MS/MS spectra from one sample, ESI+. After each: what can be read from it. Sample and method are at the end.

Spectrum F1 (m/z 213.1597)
82.0657 = 0.013; 82.9454 = 0.043; 84.0813 = 0.026; 84.9603 = 0.068; 86.0604 = 0.019; 96.0811 = 0.012; 98.0968 = 0.684 C6H12N+; 102.9702 = 0.020; 109.0651 = 0.012; 112.0761 = 0.013; 114.0916 = 0.329 C6H12NO+; 121.0396 = 0.017; 136.1121 = 0.045 C9H14N+; 139.0865 = 0.018; 149.0627 = 0.024; 149.0957 = 0.013; 150.1277 = 0.223 C10H16N+; 151.1236 = 0.017; 153.1018 = 0.043 C8H13N2O+; 154.1226 = 0.040 C9H16NO+; 155.0818 = 0.020; 167.1183 = 0.018; 167.1542 = 0.255 C10H19N2+; 169.0974 = 0.017; 177.1384 = 0.017; 195.1126 = 0.041; 195.1491 = 0.107 C11H19N2O+; 213.1594 = 1.000 precursor
Assignment: Composition C11H21N2O2+; not identified further. Confidence 0.99. Retention 50 s.

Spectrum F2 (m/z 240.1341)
84.9602 = 0.286; 96.0450 = 0.029; 97.0764 = 0.188 C5H9N2+; 102.9710 = 0.037; 123.0922 = 0.024; 139.0866 = 0.025; 141.0660 = 0.026; 152.0710 = 0.054 C8H10NO2+; 162.1032 = 0.027; 163.0871 = 0.031; 178.0974 = 0.069 C9H12N3O+; 180.1135 = 0.098 C9H14N3O+; 181.0974 = 0.056 C9H13N2O2+; 188.9565 = 0.046; 194.1298 = 0.034; 195.0769 = 0.030; 195.1121 = 0.109; 196.0907 = 0.024; 196.1087 = 0.117 C9H14N3O2+; 196.1459 = 0.044; 204.0888 = 0.025; 204.1137 = 0.047 C11H14N3O+; 206.9676 = 0.026; 216.9504 = 0.220; 222.1238 = 1.000 C11H16N3O2+; 223.1086 = 0.043 C11H15N2O3+; 234.9610 = 0.212; 240.1356 = 0.734 precursor
Assignment: Ion formula probably C11H18N3O3+. Confidence 0.78. Retention 50 s.

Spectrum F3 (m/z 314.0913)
97.0288 = 0.573 C5H5O2+; 136.0618 = 1.000 C5H6N5+ protonated adenine; 143.0161 = 0.059 C6H7O2S+; 161.0264 = 0.018; 164.0566 = 0.055 C6H6N5O+; 178.0726 = 0.041 C7H8N5O+; 179.0371 = 0.029; 248.0778 = 0.018; 250.0934 = 0.010; 296.0809 = 0.052; 314.0911 = 0.121 precursor
Assignment: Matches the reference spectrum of 5'-Deoxy-5'-(methylsulfinyl)adenosine. Formula C11H15N5O4S, ion [M+H]+, structure c1(N)ncnc2c1ncn2C1OC(CS(C)=O)C(O)C1O. Class: Nucleosides, nucleotides, and analogues / 5'-deoxyribonucleosides. Retention 51 s.

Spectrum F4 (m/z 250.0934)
136.0618 = 0.057 C5H6N5+; 148.0618 = 0.155 C6H6N5+; 164.0567 = 0.013; 176.0934 = 0.021; 186.0772 = 0.044 C9H8N5+; 204.0876 = 0.054 C9H10N5O+; 205.0972 = 0.010; 214.0723 = 0.022; 232.0829 = 1.000 C10H10N5O2+; 233.0911 = 0.014; 250.0933 = 0.378 precursor
Assignment: Ion C10H12N5O3+, likely [M+H]+ of C10H11N5O3; structure open. Confidence 0.97. Retention 55 s.
Candidates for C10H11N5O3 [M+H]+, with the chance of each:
  O=C(O)C(=CCNc1ncnc2nc[nH]c12)CO (in silico), p=8%
  8,5'-Cyclo-2'-deoxyadenosine, Nc1ncnc2c1nc1n2C2CC(O)C(O2)C1O, p=6%
  other, p=86%

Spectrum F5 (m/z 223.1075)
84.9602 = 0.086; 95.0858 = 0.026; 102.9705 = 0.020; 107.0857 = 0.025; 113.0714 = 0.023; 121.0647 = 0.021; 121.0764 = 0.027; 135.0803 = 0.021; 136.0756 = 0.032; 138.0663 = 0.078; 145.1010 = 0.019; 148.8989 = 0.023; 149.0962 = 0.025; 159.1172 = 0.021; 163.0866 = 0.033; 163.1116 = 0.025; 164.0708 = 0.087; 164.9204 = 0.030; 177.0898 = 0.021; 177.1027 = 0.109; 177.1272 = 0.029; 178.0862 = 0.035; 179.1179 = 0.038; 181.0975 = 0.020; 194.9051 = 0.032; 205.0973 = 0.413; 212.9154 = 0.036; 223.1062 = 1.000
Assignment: No annotation. Retention 57 s.

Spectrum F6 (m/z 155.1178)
81.0705 = 0.010 C6H9+; 83.0496 = 0.011 C5H7O+; 86.0970 = 0.223 C5H12N+; 90.9481 = 0.008; 95.0497 = 0.013 C6H7O+; 95.0858 = 0.006; 96.0449 = 0.005; 98.0968 = 0.007; 100.0219 = 0.009; 109.0652 = 0.014 C7H9O+; 109.1014 = 0.009; 110.0607 = 0.011 C6H8NO+; 113.0712 = 0.006; 113.9639 = 0.024; 114.0917 = 0.107 C6H12NO+; 123.0921 = 0.011 C7H11N2+; 126.0790 = 0.011; 127.0867 = 0.059 C6H11N2O+; 127.1232 = 0.079 C7H15N2+; 131.9743 = 0.008; 137.0595 = 0.008; 137.0706 = 0.011; 137.1072 = 0.014 C8H13N2+; 138.0547 = 0.008; 155.1178 = 1.000 precursor
Assignment: Composition C8H15N2O+; not identified further. Confidence 0.98. Retention 58 s.

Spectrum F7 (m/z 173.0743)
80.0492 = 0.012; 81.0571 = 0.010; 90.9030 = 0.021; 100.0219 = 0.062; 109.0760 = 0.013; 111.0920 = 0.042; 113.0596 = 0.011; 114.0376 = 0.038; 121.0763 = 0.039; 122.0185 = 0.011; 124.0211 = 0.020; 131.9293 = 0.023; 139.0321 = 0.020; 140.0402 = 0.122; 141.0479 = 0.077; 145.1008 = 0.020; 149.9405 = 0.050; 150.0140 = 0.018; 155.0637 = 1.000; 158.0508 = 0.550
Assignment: Unknown. Retention 60 s.

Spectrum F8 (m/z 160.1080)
85.0653 = 0.012; 86.0606 = 0.055 C4H8NO+; 90.9481 = 0.018; 100.0763 = 0.014; 101.0601 = 1.000 C5H9O2+; 111.0555 = 0.011; 113.9639 = 0.133; 118.0865 = 0.085 C5H12NO2+; 118.8806 = 0.058; 128.0820 = 0.044 C5H10N3O+; 131.9743 = 0.042; 142.0861 = 0.013; 143.0817 = 0.011; 160.1080 = 0.460 precursor
Assignment: Ion C6H14N3O2+, likely [M+H]+ of C6H13N3O2; structure open. Likely class: Carboxylic acids and derivatives. Confidence 0.99. Retention 63 s.
Candidates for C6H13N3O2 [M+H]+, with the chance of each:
  Guanidinobutyric acid methyl ester, COC(=O)CCCNC(=N)N, p=38%
  delta-guanidinovaleric acid, N=C(N)NCCCCC(=O)O, p=7%
  other, p=55%

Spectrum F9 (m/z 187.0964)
79.0548 = 0.492 C6H7+; 81.0705 = 0.068 C6H9+; 86.0969 = 0.091; 91.0547 = 0.126 C7H7+; 93.0702 = 0.034; 95.0494 = 0.046 C6H7O+; 95.0860 = 0.272 C7H11+; 102.0551 = 0.049; 105.0702 = 0.362 C8H9+; 107.0859 = 0.546 C8H11+; 109.0651 = 0.112 C7H9O+; 115.0869 = 0.017; 116.0708 = 0.142; 119.0607 = 0.017; 121.0650 = 0.145 C8H9O+; 123.0442 = 0.089 C7H7O2+; 123.0806 = 0.213 C8H11O+; 127.0393 = 0.033; 127.1228 = 0.035; 128.0709 = 0.049; 133.0649 = 0.085 C9H9O+; 142.0862 = 0.020; 151.0753 = 1.000 C9H11O2+; 161.0124 = 0.030; 163.9396 = 0.022; 169.0859 = 0.564 C9H13O3+; 169.1338 = 0.022; 187.0981 = 0.515 precursor
Assignment: Composition C9H15O4+; not identified further. Confidence 0.99. Retention 64 s.

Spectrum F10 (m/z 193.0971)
84.9600 = 0.026; 91.0544 = 0.010; 93.0703 = 0.013 C7H9+; 95.0856 = 0.011 C7H11+; 105.0702 = 0.018 C8H9+; 107.0856 = 0.013 C8H11+; 109.0646 = 0.011 C7H9O+; 119.0854 = 0.024 C9H11+; 122.0599 = 0.010 C7H8NO+; 123.0917 = 0.010; 133.0644 = 0.019 C9H9O+; 133.0748 = 0.010; 133.1009 = 0.025; 134.0604 = 0.011 C8H8NO+; 136.0756 = 0.057 C8H10NO+; 146.0599 = 0.022 C9H8NO+; 147.0802 = 0.020; 147.0914 = 0.127 C9H11N2+; 147.1165 = 0.023; 148.0755 = 0.025 C9H10NO+; 151.0757 = 0.010 C9H11O2+; 151.0864 = 0.043 C8H11N2O+; 165.1015 = 0.027; 165.1263 = 0.010; 175.0870 = 0.242 C10H11N2O+; 175.1110 = 0.017; 176.0705 = 0.053 C10H10NO2+; 193.0969 = 1.000 precursor
Assignment: Composition C10H13N2O2+; not identified further. Confidence 0.99. Retention 65 s.

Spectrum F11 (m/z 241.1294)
84.9602 = 0.015; 95.0860 = 0.010; 97.0763 = 0.012; 98.0605 = 0.010; 101.0714 = 0.534 C4H9N2O+; 108.0811 = 0.013; 110.0604 = 0.011; 113.0714 = 0.027; 115.0869 = 1.000 C5H11N2O+; 116.0711 = 0.014; 125.0598 = 0.011; 139.0866 = 0.011; 141.0660 = 0.037; 150.0914 = 0.016; 152.0708 = 0.016; 167.1175 = 0.011; 169.0978 = 0.011; 181.0977 = 0.016; 183.1127 = 0.013; 195.1129 = 0.013; 195.1493 = 0.010; 197.1288 = 0.011; 205.0967 = 0.010; 223.1066 = 0.018; 223.1182 = 0.034; 223.1442 = 0.023
Assignment: Ion C10H17N4O3+, likely [M+H]+ of C10H16N4O3; structure open. Confidence 0.84. Retention 70 s.

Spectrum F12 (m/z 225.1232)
83.0495 = 0.024 C5H7O+; 85.0651 = 0.034 C5H9O+; 95.0858 = 0.015 C7H11+; 101.0602 = 0.040 C5H9O2+; 108.0448 = 0.042 C6H6NO+; 109.0647 = 0.015 C7H9O+; 113.0710 = 0.028 C5H9N2O+; 119.0853 = 0.018 C9H11+; 123.0803 = 0.016 C8H11O+; 136.0393 = 0.039 C7H6NO2+; 138.0912 = 0.019 C8H12NO+; 139.0865 = 0.016 C7H11N2O+; 147.0806 = 0.020 C10H11O+; 161.0801 = 0.036; 161.0950 = 0.017; 161.1074 = 0.108 C10H13N2+; 163.1230 = 0.024 C10H15N2+; 165.0657 = 0.033 C8H9N2O2+; 165.0905 = 0.027 C10H13O2+; 165.1020 = 0.025 C9H13N2O+; 166.0860 = 0.023 C9H12NO2+; 179.0817 = 0.018 C9H11N2O2+; 179.1182 = 0.079 C10H15N2O+; 207.0784 = 0.018; 207.1128 = 0.140 C11H15N2O2+; 207.1329 = 0.015; 208.0952 = 0.015; 225.1229 = 1.000 precursor
Assignment: Ion C11H17N2O3+, likely [M+H]+ of C11H16N2O3; structure open. Confidence 0.88. Retention 71 s.

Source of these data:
Source given for the study: environmental samples
Mass spectrometer: Q Exactive
Preparation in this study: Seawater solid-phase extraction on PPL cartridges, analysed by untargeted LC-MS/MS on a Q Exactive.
Extract: PPL solid-phase extraction
Material: coastal sea water DOM
Dataset: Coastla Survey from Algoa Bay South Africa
Keywords: DOM, South Africa, Algoa Bay, Environmental Metabolomics, NTS
MassIVE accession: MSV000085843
